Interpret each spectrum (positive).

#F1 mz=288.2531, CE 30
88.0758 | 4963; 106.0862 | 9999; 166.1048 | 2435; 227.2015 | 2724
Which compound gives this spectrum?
[M+H]+ of C16H33NO3: Lauryl diethanolamide, CCCCCCCCCCCC(=O)N(CCO)CCO, or an isomer much like it. Class: Fatty Acyls. Estimated probability 0.98. RT = 0.2 min.
Chance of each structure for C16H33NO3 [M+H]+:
- Lauryl diethanolamide, CCCCCCCCCCCC(=O)N(CCO)CCO (0.16)
- something else (0.84)
Peaks:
- 88.0758 C4H10NO+
- 106.0862 C4H12NO2+

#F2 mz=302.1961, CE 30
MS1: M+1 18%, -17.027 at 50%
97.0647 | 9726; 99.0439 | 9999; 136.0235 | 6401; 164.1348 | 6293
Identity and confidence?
The ion is C15H28NO5+. Estimated probability 0.97. RT = 0.1 min.
Peaks:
- 97.0647 C6H9O+
- 99.0439 C5H7O2+
- 136.0235 C3H6NO5+

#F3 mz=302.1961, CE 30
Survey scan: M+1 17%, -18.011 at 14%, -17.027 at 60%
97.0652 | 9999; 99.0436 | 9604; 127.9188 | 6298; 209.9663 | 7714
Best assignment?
The ion is C15H28NO5+. Estimated probability 0.96. RT = 0.0 min.
Peaks:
- 97.0652 C6H9O+
- 99.0436 C5H7O2+

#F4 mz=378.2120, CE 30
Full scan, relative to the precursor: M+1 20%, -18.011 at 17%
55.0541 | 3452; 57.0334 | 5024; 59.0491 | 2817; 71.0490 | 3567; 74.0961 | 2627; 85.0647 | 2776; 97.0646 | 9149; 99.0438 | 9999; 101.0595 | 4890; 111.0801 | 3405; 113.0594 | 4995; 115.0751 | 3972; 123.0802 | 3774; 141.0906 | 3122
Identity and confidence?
The ion is C17H32NO8+. Estimated probability 0.91. RT = 0.1 min.
Peaks:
- 55.0541 C4H7+
- 57.0334 C3H5O+
- 59.0491 C3H7O+
- 71.0490 C4H7O+
- 85.0647 C5H9O+
- 97.0646 C6H9O+
- 99.0438 C5H7O2+
- 101.0595 C5H9O2+
- 111.0801 C7H11O+
- 113.0594 C6H9O2+
- 115.0751 C6H11O2+
- 123.0802 C8H11O+
- 141.0906 C8H13O2+

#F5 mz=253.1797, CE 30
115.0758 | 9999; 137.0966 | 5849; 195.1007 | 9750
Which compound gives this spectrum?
The ion is C15H25O3+. Estimated probability 0.96. RT = 0.1 min.
Chance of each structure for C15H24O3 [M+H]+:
- Bisacurone, CC(C)=CC(=O)CC(C)C1C=CC(C)(O)C(O)C1 (0.18)
- something else (0.82)
Peaks:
- 115.0758 C6H11O2+
- 137.0966 C9H13O+
- 195.1007 C11H15O3+ (C4H10 lost)

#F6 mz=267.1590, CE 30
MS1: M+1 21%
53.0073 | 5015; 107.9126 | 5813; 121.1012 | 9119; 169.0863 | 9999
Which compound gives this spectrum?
The ion is C15H23O4+. Estimated probability 0.96. RT = 0.2 min.
Peaks:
- 121.1012 C9H13+
- 169.0863 C9H13O3+ (C6H10O lost)

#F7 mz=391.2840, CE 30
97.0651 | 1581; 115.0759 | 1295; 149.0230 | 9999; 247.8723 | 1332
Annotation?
The ion is C24H39O4+. Class: Benzene and substituted derivatives. Estimated probability 1.00. RT = 0.1 min.
Chance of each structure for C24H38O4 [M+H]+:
- Diisooctyl phthalate, CC(C)CCCCCOC(=O)c1ccccc1C(=O)OCCCCCC(C)C (0.06)
- Dioctyl Phthalate, CCCCCCCCOC(=O)c1ccccc1C(=O)OCCCCCCCC (0.04)
- something else (0.90)
Peaks:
- 97.0651 C6H9O+
- 115.0759 C6H11O2+
- 149.0230 C8H5O3+

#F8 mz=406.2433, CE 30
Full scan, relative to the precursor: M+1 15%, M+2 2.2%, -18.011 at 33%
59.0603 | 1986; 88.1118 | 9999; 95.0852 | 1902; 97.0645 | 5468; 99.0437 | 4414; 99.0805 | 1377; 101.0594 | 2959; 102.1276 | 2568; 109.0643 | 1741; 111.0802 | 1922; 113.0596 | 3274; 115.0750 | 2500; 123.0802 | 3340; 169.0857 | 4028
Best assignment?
Best ion formula, uncertain: C19H36NO8+. Estimated probability 0.76. RT = 0.2 min.
Peaks:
- 95.0852 C7H11+
- 97.0645 C6H9O+
- 99.0437 C5H7O2+
- 99.0805 C6H11O+
- 101.0594 C5H9O2+
- 109.0643 C7H9O+
- 111.0802 C7H11O+
- 113.0596 C6H9O2+
- 115.0750 C6H11O2+
- 123.0802 C8H11O+
- 169.0857 C9H13O3+

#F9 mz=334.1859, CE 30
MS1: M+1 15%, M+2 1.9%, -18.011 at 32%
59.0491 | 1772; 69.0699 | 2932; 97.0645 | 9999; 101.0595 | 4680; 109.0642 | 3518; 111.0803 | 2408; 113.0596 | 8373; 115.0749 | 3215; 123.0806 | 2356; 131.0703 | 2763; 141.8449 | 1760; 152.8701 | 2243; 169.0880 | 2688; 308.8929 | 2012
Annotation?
The ion is C15H28NO7+. Estimated probability 0.97. RT = 0.1 min.
Peaks:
- 59.0491 C3H7O+
- 69.0699 C5H9+
- 97.0645 C6H9O+
- 101.0595 C5H9O2+
- 109.0642 C7H9O+
- 111.0803 C7H11O+
- 113.0596 C6H9O2+
- 115.0749 C6H11O2+
- 123.0806 C8H11O+
- 131.0703 C6H11O3+
- 169.0880 C12H11N+•

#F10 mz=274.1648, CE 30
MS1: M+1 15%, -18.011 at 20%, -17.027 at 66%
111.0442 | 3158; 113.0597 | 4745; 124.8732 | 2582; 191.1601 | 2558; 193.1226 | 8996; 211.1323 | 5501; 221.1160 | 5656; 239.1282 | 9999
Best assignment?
Likely formula C13H20O5 ([M+NH4]+, ion C13H24NO5+). Estimated probability 0.98. RT = 0.0 min.
Peaks:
- 111.0442 C6H7O2+
- 113.0597 C6H9O2+
- 193.1226 C12H17O2+ (CH7NO3 lost)
- 211.1323 C12H19O3+ (CH5NO2 lost)
- 221.1160 C13H17O3+ (2 H2O + NH3 lost)
- 239.1282 C13H19O4+ (H2O + NH3 lost)

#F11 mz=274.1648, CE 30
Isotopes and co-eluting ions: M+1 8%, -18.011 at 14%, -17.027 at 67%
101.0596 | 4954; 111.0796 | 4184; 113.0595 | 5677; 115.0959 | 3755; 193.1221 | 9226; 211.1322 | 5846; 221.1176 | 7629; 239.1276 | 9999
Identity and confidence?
Likely formula C13H20O5 ([M+NH4]+, ion C13H24NO5+). Estimated probability 0.94. RT = 0.2 min.
Chance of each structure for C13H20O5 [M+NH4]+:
- CC1CC(C)(C2OC(=O)C(C)C(O)C2C)OC1=O (0.19)
- CC(=O)C1(C)CC2(O)CC(C)(C(C)=O)OC2(C)O1 (0.08)
- something else (0.73)
Peaks:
- 101.0596 C5H9O2+
- 111.0796 C7H11O+
- 113.0595 C6H9O2+
- 193.1221 C12H17O2+ (CH7NO3 lost)
- 211.1322 C12H19O3+ (CH5NO2 lost)
- 221.1176 C13H17O3+ (2 H2O + NH3 lost)
- 239.1276 C13H19O4+ (H2O + NH3 lost)

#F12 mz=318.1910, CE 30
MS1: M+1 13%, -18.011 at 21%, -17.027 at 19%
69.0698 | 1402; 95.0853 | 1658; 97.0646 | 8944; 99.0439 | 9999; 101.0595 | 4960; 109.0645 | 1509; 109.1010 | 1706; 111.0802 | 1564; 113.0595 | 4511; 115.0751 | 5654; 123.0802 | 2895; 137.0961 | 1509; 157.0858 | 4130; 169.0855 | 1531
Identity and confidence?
The ion is C15H28NO6+. Estimated probability 0.98. RT = 0.1 min.
Peaks:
- 69.0698 C5H9+
- 95.0853 C7H11+
- 97.0646 C6H9O+
- 99.0439 C5H7O2+
- 101.0595 C5H9O2+
- 109.0645 C7H9O+
- 109.1010 C8H13+
- 111.0802 C7H11O+
- 113.0595 C6H9O2+
- 115.0751 C6H11O2+
- 123.0802 C8H11O+
- 137.0961 C9H13O+
- 157.0858 C8H13O3+
- 169.0855 C9H13O3+

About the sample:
Sample origin: Caenorhabditis elegans
Acquired on: Thermo Orbitrap ID-X Tribrid
Genotype: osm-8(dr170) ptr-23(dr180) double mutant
Material: whole worms (day 1 adults)
Time: day 1 adult
Medium: NGM plates with OP50, 51 mM NaCl
Method: positive mode lipidomics, C18
Sample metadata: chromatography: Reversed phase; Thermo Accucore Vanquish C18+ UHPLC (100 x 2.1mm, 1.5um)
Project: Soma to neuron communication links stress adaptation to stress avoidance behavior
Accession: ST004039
